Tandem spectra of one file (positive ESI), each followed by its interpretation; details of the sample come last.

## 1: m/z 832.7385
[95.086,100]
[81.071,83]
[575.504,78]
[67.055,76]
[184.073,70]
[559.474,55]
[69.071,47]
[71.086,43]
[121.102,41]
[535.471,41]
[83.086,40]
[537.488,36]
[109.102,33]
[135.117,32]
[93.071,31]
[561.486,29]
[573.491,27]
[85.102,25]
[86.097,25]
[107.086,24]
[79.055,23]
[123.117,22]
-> Precursor ion composition C52H98NO6+; no structure assigned. Elutes at 966 s.
Peaks: 575.504 = C37H67O4+; 573.491 = C37H65O4+; 561.486 = C36H65O4+; 559.474 = C36H63O4+; 537.488 = C34H65O4+; 535.471 = C34H63O4+; 135.117 = C10H15+; 123.117 = C9H15+; 121.102 = C9H13+; 109.102 = C8H13+; 107.086 = C8H11+; 95.086 = C7H11+; 93.071 = C7H9+; 86.097 = C5H12N+; 85.102 = C6H13+; 83.086 = C6H11+; 81.071 = C6H9+; 79.055 = C6H7+; 71.086 = C5H11+; 69.071 = C5H9+; 67.055 = C5H7+

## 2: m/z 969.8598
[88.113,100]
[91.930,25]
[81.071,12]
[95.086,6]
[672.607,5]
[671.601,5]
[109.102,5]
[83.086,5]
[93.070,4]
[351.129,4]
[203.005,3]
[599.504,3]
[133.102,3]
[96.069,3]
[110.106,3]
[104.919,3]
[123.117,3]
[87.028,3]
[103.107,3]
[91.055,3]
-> The ion is C61H113N2O6+. Another ion of the same compound would help confirm this. Elutes at 1014 s.
Peaks: 109.102 = C8H13+; 95.086 = C7H11+; 93.070 = C7H9+; 88.113 = C5H14N+; 83.086 = C6H11+; 81.071 = C6H9+

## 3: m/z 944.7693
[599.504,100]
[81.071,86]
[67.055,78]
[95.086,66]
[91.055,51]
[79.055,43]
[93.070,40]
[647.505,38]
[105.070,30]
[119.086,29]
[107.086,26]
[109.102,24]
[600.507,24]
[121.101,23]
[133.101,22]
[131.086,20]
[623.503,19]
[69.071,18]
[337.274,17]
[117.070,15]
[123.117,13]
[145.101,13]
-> The ion is C61H102NO6+. Elutes at 938 s.
Peaks: 647.505 = C43H67O4+; 623.503 = C41H67O4+; 599.504 = C39H67O4+; 337.274 = C21H37O3+; 145.101 = C11H13+; 133.101 = C10H13+; 131.086 = C10H11+; 123.117 = C9H15+; 121.101 = C9H13+; 119.086 = C9H11+; 117.070 = C9H9+; 109.102 = C8H13+; 107.086 = C8H11+; 105.070 = C8H9+; 95.086 = C7H11+; 93.070 = C7H9+; 91.055 = C7H7+; 81.071 = C6H9+; 79.055 = C6H7+; 69.071 = C5H9+; 67.055 = C5H7+

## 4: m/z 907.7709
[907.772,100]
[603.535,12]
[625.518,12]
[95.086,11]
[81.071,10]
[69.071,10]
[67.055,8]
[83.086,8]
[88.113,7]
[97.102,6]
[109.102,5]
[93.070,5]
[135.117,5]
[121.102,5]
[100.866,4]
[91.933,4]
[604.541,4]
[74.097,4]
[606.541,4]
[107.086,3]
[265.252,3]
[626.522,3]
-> Likely formula C57H104O6 ([M+Na]+, ion C57H104NaO6+). Likely class: Glycerolipids. Elutes at 1001 s.
Peaks: 907.772 = precursor; 135.117 = C10H15+; 121.102 = C9H13+; 109.102 = C8H13+; 107.086 = C8H11+; 97.102 = C7H13+; 95.086 = C7H11+; 93.070 = C7H9+; 83.086 = C6H11+; 81.071 = C6H9+; 69.071 = C5H9+; 67.055 = C5H7+

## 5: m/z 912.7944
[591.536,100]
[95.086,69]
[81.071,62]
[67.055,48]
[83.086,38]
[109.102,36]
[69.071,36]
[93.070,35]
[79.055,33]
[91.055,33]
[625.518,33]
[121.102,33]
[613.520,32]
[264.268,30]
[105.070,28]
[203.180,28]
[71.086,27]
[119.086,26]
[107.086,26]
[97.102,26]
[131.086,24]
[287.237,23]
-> The ion is C58H106NO6+. Likely class: Glycerolipids. Elutes at 991 s.
Peaks: 625.518 = C41H69O4+; 613.520 = C40H69O4+; 591.536 = C38H71O4+; 287.237 = C20H31O+; 264.268 = C18H34N+; 203.180 = C15H23+; 131.086 = C10H11+; 121.102 = C9H13+; 119.086 = C9H11+; 109.102 = C8H13+; 107.086 = C8H11+; 105.070 = C8H9+; 97.102 = C7H13+; 95.086 = C7H11+; 93.070 = C7H9+; 91.055 = C7H7+; 83.086 = C6H11+; 81.071 = C6H9+; 79.055 = C6H7+; 71.086 = C5H11+; 69.071 = C5H9+; 67.055 = C5H7+

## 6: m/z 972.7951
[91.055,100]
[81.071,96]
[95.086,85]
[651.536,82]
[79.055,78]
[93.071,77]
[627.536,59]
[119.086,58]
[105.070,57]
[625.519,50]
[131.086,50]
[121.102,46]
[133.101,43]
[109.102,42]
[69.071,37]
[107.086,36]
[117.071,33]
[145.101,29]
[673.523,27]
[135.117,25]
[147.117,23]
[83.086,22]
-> The ion is C63H106NO6+. Likely class: Glycerolipids. Elutes at 959 s.
Peaks: 673.523 = C45H69O4+; 651.536 = C43H71O4+; 627.536 = C41H71O4+; 625.519 = C41H69O4+; 147.117 = C11H15+; 145.101 = C11H13+; 135.117 = C10H15+; 133.101 = C10H13+; 131.086 = C10H11+; 121.102 = C9H13+; 119.086 = C9H11+; 117.071 = C9H9+; 109.102 = C8H13+; 107.086 = C8H11+; 105.070 = C8H9+; 95.086 = C7H11+; 93.071 = C7H9+; 91.055 = C7H7+; 83.086 = C6H11+; 81.071 = C6H9+; 79.055 = C6H7+; 69.071 = C5H9+

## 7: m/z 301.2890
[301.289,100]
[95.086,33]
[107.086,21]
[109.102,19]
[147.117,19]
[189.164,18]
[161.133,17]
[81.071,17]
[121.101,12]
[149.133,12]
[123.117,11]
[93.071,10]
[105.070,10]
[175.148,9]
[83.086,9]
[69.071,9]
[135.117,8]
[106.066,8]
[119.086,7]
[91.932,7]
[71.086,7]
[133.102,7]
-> The ion is C22H37+. Elutes at 1018 s.
Peaks: 301.289 = precursor; 189.164 = C14H21+; 175.148 = C13H19+; 161.133 = C12H17+; 149.133 = C11H17+; 147.117 = C11H15+; 135.117 = C10H15+; 133.102 = C10H13+; 123.117 = C9H15+; 121.101 = C9H13+; 119.086 = C9H11+; 109.102 = C8H13+; 107.086 = C8H11+; 105.070 = C8H9+; 95.086 = C7H11+; 93.071 = C7H9+; 83.086 = C6H11+; 81.071 = C6H9+; 71.086 = C5H11+; 69.071 = C5H9+

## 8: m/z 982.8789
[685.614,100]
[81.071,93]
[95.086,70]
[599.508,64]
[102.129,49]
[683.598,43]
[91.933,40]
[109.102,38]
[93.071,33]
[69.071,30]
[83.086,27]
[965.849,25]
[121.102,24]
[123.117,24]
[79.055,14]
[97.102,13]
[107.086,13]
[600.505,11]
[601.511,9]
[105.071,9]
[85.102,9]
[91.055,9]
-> The ion is C63H116NO6+. Elutes at 1026 s.
Peaks: 685.614 = C45H81O4+; 683.598 = C45H79O4+; 600.505 = C38H66NO4+; 599.508 = C39H67O4+; 123.117 = C9H15+; 121.102 = C9H13+; 109.102 = C8H13+; 107.086 = C8H11+; 105.071 = C8H9+; 97.102 = C7H13+; 95.086 = C7H11+; 93.071 = C7H9+; 91.055 = C7H7+; 85.102 = C6H13+; 83.086 = C6H11+; 81.071 = C6H9+; 79.055 = C6H7+; 69.071 = C5H9+

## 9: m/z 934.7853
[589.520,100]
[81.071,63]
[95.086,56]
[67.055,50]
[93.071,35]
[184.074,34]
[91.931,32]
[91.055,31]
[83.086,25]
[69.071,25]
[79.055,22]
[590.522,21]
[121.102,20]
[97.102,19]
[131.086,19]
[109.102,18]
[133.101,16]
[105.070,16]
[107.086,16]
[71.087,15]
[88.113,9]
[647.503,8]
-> Formula only (level 4): ion C60H104NO6+; adduct uncertain. Elutes at 965 s.
Peaks: 647.503 = C43H67O4+; 589.520 = C38H69O4+; 133.101 = C10H13+; 131.086 = C10H11+; 121.102 = C9H13+; 109.102 = C8H13+; 107.086 = C8H11+; 105.070 = C8H9+; 97.102 = C7H13+; 95.086 = C7H11+; 93.071 = C7H9+; 91.055 = C7H7+; 88.113 = C5H14N+; 83.086 = C6H11+; 81.071 = C6H9+; 79.055 = C6H7+; 71.087 = C5H11+; 69.071 = C5H9+; 67.055 = C5H7+

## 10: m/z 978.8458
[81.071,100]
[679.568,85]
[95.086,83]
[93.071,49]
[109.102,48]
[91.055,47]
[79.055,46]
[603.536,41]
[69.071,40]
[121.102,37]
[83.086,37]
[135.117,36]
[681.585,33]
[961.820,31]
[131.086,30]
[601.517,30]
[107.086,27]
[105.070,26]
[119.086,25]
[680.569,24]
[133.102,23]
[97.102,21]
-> The ion is C63H112NO6+. Likely class: Glycerolipids. Elutes at 996 s.
Peaks: 961.820 = C63H109O6+ loss of NH3; 681.585 = C45H77O4+; 679.568 = C45H75O4+; 603.536 = C39H71O4+; 135.117 = C10H15+; 133.102 = C10H13+; 131.086 = C10H11+; 121.102 = C9H13+; 119.086 = C9H11+; 109.102 = C8H13+; 107.086 = C8H11+; 105.070 = C8H9+; 97.102 = C7H13+; 95.086 = C7H11+; 93.071 = C7H9+; 91.055 = C7H7+; 83.086 = C6H11+; 81.071 = C6H9+; 79.055 = C6H7+; 69.071 = C5H9+

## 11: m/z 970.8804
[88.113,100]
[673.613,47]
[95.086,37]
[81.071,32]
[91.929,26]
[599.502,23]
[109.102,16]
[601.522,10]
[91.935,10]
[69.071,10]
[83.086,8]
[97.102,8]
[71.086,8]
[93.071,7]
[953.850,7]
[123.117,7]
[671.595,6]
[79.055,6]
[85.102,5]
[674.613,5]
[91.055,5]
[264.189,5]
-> The ion is C62H116NO6+. Elutes at 1034 s.
Peaks: 674.613 = C43H80NO4+; 673.613 = C44H81O4+; 601.522 = C39H69O4+; 123.117 = C9H15+; 109.102 = C8H13+; 97.102 = C7H13+; 95.086 = C7H11+; 93.071 = C7H9+; 91.055 = C7H7+; 85.102 = C6H13+; 83.086 = C6H11+; 81.071 = C6H9+; 79.055 = C6H7+; 71.086 = C5H11+; 69.071 = C5H9+

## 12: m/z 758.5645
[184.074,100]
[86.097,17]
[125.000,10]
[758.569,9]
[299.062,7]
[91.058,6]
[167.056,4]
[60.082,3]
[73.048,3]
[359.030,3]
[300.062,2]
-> Lipid PC 34:2 (C42H80NO8P, [M+H]+); chains and positions are not fixed. Elutes at 1006 s.
Peaks: 758.569 = precursor; 184.074 = C5H15NO4P+; 125.000 = C2H6O4P+; 86.097 = C5H12N+

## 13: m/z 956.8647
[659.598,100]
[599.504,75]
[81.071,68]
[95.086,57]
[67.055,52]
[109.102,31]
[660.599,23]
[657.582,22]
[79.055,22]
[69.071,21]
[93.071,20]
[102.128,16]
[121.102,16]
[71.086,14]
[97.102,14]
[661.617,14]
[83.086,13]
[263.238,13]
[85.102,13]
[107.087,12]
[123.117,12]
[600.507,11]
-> The ion is C61H114NO6+. Elutes at 1029 s.
Peaks: 661.617 = C43H81O4+; 659.598 = C43H79O4+; 657.582 = C43H77O4+; 599.504 = C39H67O4+; 263.238 = C18H31O+; 123.117 = C9H15+; 121.102 = C9H13+; 109.102 = C8H13+; 107.087 = C8H11+; 97.102 = C7H13+; 95.086 = C7H11+; 93.071 = C7H9+; 85.102 = C6H13+; 83.086 = C6H11+; 81.071 = C6H9+; 79.055 = C6H7+; 71.086 = C5H11+; 69.071 = C5H9+; 67.055 = C5H7+

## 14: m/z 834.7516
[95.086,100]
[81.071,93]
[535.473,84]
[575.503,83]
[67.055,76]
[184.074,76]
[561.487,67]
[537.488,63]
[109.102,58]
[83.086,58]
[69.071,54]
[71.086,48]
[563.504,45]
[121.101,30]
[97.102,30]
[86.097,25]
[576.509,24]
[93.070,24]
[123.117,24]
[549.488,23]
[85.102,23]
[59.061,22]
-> Formula only (level 4): ion C52H100NO6+; adduct uncertain. Elutes at 975 s.
Peaks: 575.503 = C37H67O4+; 563.504 = C36H67O4+; 561.487 = C36H65O4+; 549.488 = C35H65O4+; 537.488 = C34H65O4+; 535.473 = C34H63O4+; 123.117 = C9H15+; 121.101 = C9H13+; 109.102 = C8H13+; 97.102 = C7H13+; 95.086 = C7H11+; 93.070 = C7H9+; 86.097 = C5H12N+; 85.102 = C6H13+; 83.086 = C6H11+; 81.071 = C6H9+; 71.086 = C5H11+; 69.071 = C5H9+; 67.055 = C5H7+

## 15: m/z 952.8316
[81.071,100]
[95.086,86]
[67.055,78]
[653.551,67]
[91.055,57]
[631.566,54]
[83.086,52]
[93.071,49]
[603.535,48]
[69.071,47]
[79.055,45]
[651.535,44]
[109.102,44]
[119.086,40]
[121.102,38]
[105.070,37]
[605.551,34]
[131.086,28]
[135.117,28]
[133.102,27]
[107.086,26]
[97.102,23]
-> triacylglycerol; TG 58:6; C61H106O6; [M+NH4]+. Elutes at 1001 s.
Peaks: 653.551 = C43H73O4+; 651.535 = C43H71O4+; 631.566 = C41H75O4+; 605.551 = C39H73O4+; 603.535 = C39H71O4+; 135.117 = C10H15+; 133.102 = C10H13+; 131.086 = C10H11+; 121.102 = C9H13+; 119.086 = C9H11+; 109.102 = C8H13+; 107.086 = C8H11+; 105.070 = C8H9+; 97.102 = C7H13+; 95.086 = C7H11+; 93.071 = C7H9+; 91.055 = C7H7+; 83.086 = C6H11+; 81.071 = C6H9+; 79.055 = C6H7+; 69.071 = C5H9+; 67.055 = C5H7+

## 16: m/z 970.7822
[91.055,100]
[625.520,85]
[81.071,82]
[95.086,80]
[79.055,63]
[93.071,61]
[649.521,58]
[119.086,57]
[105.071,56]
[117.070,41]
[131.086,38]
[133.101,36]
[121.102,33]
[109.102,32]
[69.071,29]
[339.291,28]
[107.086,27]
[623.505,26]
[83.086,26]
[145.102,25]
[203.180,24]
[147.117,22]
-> Level 3: TG 60:11 | C63H100O6 | [M+NH4]+. Elutes at 949 s.
Peaks: 649.521 = C43H69O4+; 625.520 = C41H69O4+; 623.505 = C41H67O4+; 339.291 = C21H39O3+; 203.180 = C15H23+; 147.117 = C11H15+; 145.102 = C11H13+; 133.101 = C10H13+; 131.086 = C10H11+; 121.102 = C9H13+; 119.086 = C9H11+; 117.070 = C9H9+; 109.102 = C8H13+; 107.086 = C8H11+; 105.071 = C8H9+; 95.086 = C7H11+; 93.071 = C7H9+; 91.055 = C7H7+; 83.086 = C6H11+; 81.071 = C6H9+; 79.055 = C6H7+; 69.071 = C5H9+

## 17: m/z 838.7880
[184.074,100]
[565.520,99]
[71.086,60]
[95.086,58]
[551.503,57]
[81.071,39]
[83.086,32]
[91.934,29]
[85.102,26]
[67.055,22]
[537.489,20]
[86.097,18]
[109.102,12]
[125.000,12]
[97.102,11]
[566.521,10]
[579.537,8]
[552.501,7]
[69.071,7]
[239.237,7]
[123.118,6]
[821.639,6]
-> The ion is best explained as C52H104NO6+. Elutes at 1016 s.
Peaks: 579.537 = C37H71O4+; 565.520 = C36H69O4+; 552.501 = C34H66NO4+; 551.503 = C35H67O4+; 537.489 = C34H65O4+; 239.237 = C16H31O+; 123.118 = C9H15+; 109.102 = C8H13+; 97.102 = C7H13+; 95.086 = C7H11+; 86.097 = C5H12N+; 85.102 = C6H13+; 83.086 = C6H11+; 81.071 = C6H9+; 71.086 = C5H11+; 69.071 = C5H9+; 67.055 = C5H7+

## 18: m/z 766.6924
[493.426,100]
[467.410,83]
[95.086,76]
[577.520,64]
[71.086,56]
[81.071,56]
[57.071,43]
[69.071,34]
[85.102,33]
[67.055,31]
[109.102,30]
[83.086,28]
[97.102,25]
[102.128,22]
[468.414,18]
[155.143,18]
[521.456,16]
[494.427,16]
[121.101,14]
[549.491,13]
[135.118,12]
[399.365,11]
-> The ion is C47H92NO6+. Likely class: Glycerolipids. Elutes at 946 s.
Peaks: 577.520 = C37H69O4+; 549.491 = C35H65O4+; 521.456 = C33H61O4+; 493.426 = C31H57O4+; 467.410 = C29H55O4+; 399.365 = C28H47O+; 155.143 = C10H19O+; 135.118 = C10H15+; 121.101 = C9H13+; 109.102 = C8H13+; 97.102 = C7H13+; 95.086 = C7H11+; 85.102 = C6H13+; 83.086 = C6H11+; 81.071 = C6H9+; 71.086 = C5H11+; 69.071 = C5H9+; 67.055 = C5H7+; 57.071 = C4H9+

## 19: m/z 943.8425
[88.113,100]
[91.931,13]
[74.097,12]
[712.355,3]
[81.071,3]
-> The ion is C59H111N2O6+. Another ion of the same compound would help confirm this. Elutes at 1001 s.
Peaks: 88.113 = C5H14N+; 74.097 = C4H12N+

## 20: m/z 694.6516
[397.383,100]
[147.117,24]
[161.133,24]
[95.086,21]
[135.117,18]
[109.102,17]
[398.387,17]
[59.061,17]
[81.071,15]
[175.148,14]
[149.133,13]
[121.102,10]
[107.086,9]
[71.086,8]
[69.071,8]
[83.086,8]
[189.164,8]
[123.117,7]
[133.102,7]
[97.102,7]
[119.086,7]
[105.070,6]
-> Likely formula C47H80O2 ([M+NH4]+, ion C47H84NO2+). Elutes at 1033 s.
Candidates for C47H80O2 [M+NH4]+, with the chance of each: CCCCCCCCC=CCC=CCCCCC(=O)OC1CCC2(C)C(=CCC3C2CCC2(C)C(C(C)CCC(CC)C(C)C)CCC32)C1 (in silico), p=0.09; CCCCCCCCCC=CC=CCCCCCC(=O)OC1CCC2(C)C(=CCC3C2CCC2(C)C(C(C)CCC(C)C(C)C)CCC32)C1, p=0.04; other, p=0.87
Peaks: 397.383 = C29H49+; 189.164 = C14H21+; 175.148 = C13H19+; 161.133 = C12H17+; 149.133 = C11H17+; 147.117 = C11H15+; 135.117 = C10H15+; 133.102 = C10H13+; 123.117 = C9H15+; 121.102 = C9H13+; 119.086 = C9H11+; 109.102 = C8H13+; 107.086 = C8H11+; 105.070 = C8H9+; 97.102 = C7H13+; 95.086 = C7H11+; 83.086 = C6H11+; 81.071 = C6H9+; 71.086 = C5H11+; 69.071 = C5H9+

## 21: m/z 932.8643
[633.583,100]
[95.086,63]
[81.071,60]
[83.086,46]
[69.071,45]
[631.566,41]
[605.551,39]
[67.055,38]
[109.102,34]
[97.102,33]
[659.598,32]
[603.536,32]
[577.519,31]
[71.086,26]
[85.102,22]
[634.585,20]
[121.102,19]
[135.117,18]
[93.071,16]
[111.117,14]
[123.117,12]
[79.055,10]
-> Level 3: TG 56:2 | C59H110O6 | [M+NH4]+. Elutes at 1038 s.
Peaks: 659.598 = C43H79O4+; 633.583 = C41H77O4+; 631.566 = C41H75O4+; 605.551 = C39H73O4+; 603.536 = C39H71O4+; 577.519 = C37H69O4+; 135.117 = C10H15+; 123.117 = C9H15+; 121.102 = C9H13+; 111.117 = C8H15+; 109.102 = C8H13+; 97.102 = C7H13+; 95.086 = C7H11+; 93.071 = C7H9+; 85.102 = C6H13+; 83.086 = C6H11+; 81.071 = C6H9+; 79.055 = C6H7+; 71.086 = C5H11+; 69.071 = C5H9+; 67.055 = C5H7+

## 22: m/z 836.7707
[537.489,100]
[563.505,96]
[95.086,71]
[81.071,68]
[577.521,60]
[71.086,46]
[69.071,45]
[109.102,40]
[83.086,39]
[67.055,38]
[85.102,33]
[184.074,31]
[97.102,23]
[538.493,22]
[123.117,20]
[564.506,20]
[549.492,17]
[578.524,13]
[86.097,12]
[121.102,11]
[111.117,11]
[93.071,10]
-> The ion is best explained as C52H102NO6+. Elutes at 993 s.
Peaks: 577.521 = C37H69O4+; 563.505 = C36H67O4+; 549.492 = C35H65O4+; 537.489 = C34H65O4+; 123.117 = C9H15+; 121.102 = C9H13+; 111.117 = C8H15+; 109.102 = C8H13+; 97.102 = C7H13+; 95.086 = C7H11+; 93.071 = C7H9+; 86.097 = C5H12N+; 85.102 = C6H13+; 83.086 = C6H11+; 81.071 = C6H9+; 71.086 = C5H11+; 69.071 = C5H9+; 67.055 = C5H7+

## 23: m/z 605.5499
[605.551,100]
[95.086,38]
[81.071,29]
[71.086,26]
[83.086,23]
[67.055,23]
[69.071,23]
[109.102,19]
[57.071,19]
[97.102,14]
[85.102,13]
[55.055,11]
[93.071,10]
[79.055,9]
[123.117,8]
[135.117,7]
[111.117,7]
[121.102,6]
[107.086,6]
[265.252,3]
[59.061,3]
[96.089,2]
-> The ion is C39H73O4+. Elutes at 1023 s.
Peaks: 605.551 = precursor; 265.252 = C18H33O+; 135.117 = C10H15+; 123.117 = C9H15+; 121.102 = C9H13+; 111.117 = C8H15+; 109.102 = C8H13+; 107.086 = C8H11+; 97.102 = C7H13+; 95.086 = C7H11+; 93.071 = C7H9+; 85.102 = C6H13+; 83.086 = C6H11+; 81.071 = C6H9+; 79.055 = C6H7+; 71.086 = C5H11+; 69.071 = C5H9+; 67.055 = C5H7+; 57.071 = C4H9+; 55.055 = C4H7+

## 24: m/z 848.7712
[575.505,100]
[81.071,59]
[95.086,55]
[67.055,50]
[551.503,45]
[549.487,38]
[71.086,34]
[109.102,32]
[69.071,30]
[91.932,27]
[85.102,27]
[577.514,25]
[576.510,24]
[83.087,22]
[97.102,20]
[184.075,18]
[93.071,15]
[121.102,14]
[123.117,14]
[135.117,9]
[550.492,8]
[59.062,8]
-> The ion is C53H102NO6+. Elutes at 1034 s.
Peaks: 575.505 = C37H67O4+; 551.503 = C35H67O4+; 549.487 = C35H65O4+; 135.117 = C10H15+; 123.117 = C9H15+; 121.102 = C9H13+; 109.102 = C8H13+; 97.102 = C7H13+; 95.086 = C7H11+; 93.071 = C7H9+; 85.102 = C6H13+; 83.087 = C6H11+; 81.071 = C6H9+; 71.086 = C5H11+; 69.071 = C5H9+; 67.055 = C5H7+

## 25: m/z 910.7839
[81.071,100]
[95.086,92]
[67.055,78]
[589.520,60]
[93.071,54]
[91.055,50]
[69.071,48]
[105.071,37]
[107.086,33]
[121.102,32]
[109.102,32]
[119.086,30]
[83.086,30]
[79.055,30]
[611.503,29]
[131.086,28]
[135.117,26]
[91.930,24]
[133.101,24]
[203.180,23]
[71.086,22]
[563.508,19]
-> Likely formula C58H100O6 ([M+NH4]+, ion C58H104NO6+). Likely class: Glycerolipids. Elutes at 971 s.
Peaks: 611.503 = C40H67O4+; 589.520 = C38H69O4+; 563.508 = C36H67O4+; 203.180 = C15H23+; 135.117 = C10H15+; 133.101 = C10H13+; 131.086 = C10H11+; 121.102 = C9H13+; 119.086 = C9H11+; 109.102 = C8H13+; 107.086 = C8H11+; 105.071 = C8H9+; 95.086 = C7H11+; 93.071 = C7H9+; 91.055 = C7H7+; 83.086 = C6H11+; 81.071 = C6H9+; 79.055 = C6H7+; 71.086 = C5H11+; 69.071 = C5H9+; 67.055 = C5H7+

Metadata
Organism or sample type: Homo sapiens
Instrument: Q-Exactive
Preparation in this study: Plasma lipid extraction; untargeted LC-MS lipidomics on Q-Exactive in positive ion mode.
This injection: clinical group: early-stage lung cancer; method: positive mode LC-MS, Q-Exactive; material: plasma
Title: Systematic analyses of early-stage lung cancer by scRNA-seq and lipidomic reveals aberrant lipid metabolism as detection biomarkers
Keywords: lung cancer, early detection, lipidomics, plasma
